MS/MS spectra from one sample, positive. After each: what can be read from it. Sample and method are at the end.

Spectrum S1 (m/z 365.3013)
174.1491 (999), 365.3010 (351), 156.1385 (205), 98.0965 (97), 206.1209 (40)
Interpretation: Ion C18H41N2O5+, likely [M+H]+ of C18H40N2O5; structure open. Class: Organonitrogen compounds. Retention 0.9 min.
Candidates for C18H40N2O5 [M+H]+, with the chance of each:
- 0.42 CC(O)CN(CC(C)O)CC(C)OC(C)CN(CC(C)O)CC(C)O
- 0.08 CC(O)CN(CC(C)O)C(C)COCC(C)N(CC(C)O)CC(C)O (in silico)
- 0.50 other
Assigned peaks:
- 98.0965 C6H12N+
- 156.1385 C9H18NO+
- 174.1491 C9H20NO2+
- 365.3010 C18H41N2O5+ precursor

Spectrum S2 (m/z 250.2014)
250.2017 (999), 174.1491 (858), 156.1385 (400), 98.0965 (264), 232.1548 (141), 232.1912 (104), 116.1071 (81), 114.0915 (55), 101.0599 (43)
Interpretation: The ion is C12H28NO4+. Retention 1.0 min.
Assigned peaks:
- 98.0965 C6H12N+
- 101.0599 C5H9O2+
- 114.0915 C6H12NO+
- 116.1071 C6H14NO+
- 156.1385 C9H18NO+ (loss of C3H10O3)
- 174.1491 C9H20NO2+ (loss of C3H8O2)
- 232.1912 C12H26NO3+ (loss of H2O)
- 250.2017 C12H28NO4+ precursor

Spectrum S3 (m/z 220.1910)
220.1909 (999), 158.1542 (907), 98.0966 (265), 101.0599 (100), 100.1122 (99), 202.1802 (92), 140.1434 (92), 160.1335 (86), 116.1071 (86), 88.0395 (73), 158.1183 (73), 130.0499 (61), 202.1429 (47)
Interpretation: The ion is C11H26NO3+. Retention 1.0 min.
Assigned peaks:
- 88.0395 C3H6NO2+
- 98.0966 C6H12N+
- 100.1122 C6H14N+
- 101.0599 C5H9O2+
- 116.1071 C6H14NO+
- 140.1434 C9H18N+ (loss of C2H8O3)
- 158.1183 C8H16NO2+ (loss of C3H10O)
- 158.1542 C9H20NO+ (loss of C2H6O2)
- 160.1335 C8H18NO2+ (loss of C3H8O)
- 202.1802 C11H24NO2+ (loss of H2O)
- 220.1909 C11H26NO3+ precursor

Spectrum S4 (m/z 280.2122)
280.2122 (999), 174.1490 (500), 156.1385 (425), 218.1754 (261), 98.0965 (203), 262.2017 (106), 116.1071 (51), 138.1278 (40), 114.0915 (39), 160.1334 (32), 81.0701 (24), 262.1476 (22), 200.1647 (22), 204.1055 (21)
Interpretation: The ion is C13H30NO5+. Retention 1.0 min.
Assigned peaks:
- 81.0701 C6H9+
- 98.0965 C6H12N+
- 114.0915 C6H12NO+
- 116.1071 C6H14NO+
- 138.1278 C9H16N+
- 160.1334 C8H18NO2+
- 174.1490 C9H20NO2+
- 200.1647 C11H22NO2+ (loss of C2H8O3)
- 218.1754 C11H24NO3+ (loss of C2H6O2)
- 262.2017 C13H28NO4+ (loss of H2O)
- 280.2122 C13H30NO5+ precursor

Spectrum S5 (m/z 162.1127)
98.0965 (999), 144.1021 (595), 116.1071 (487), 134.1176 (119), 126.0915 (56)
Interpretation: The ion is C7H16NO3+. Class: Carboxylic acids and derivatives. Retention 1.0 min.
Assigned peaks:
- 98.0965 C6H12N+ (loss of CH2O2 + H2O)
- 116.1071 C6H14NO+ (loss of CH2O2)
- 126.0915 C7H12NO+ (loss of 2 H2O)
- 134.1176 C6H16NO2+ (loss of CO)
- 144.1021 C7H14NO2+ (loss of H2O)

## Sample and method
Source given for the study: environmental samples
MS platform: Q Exactive
Study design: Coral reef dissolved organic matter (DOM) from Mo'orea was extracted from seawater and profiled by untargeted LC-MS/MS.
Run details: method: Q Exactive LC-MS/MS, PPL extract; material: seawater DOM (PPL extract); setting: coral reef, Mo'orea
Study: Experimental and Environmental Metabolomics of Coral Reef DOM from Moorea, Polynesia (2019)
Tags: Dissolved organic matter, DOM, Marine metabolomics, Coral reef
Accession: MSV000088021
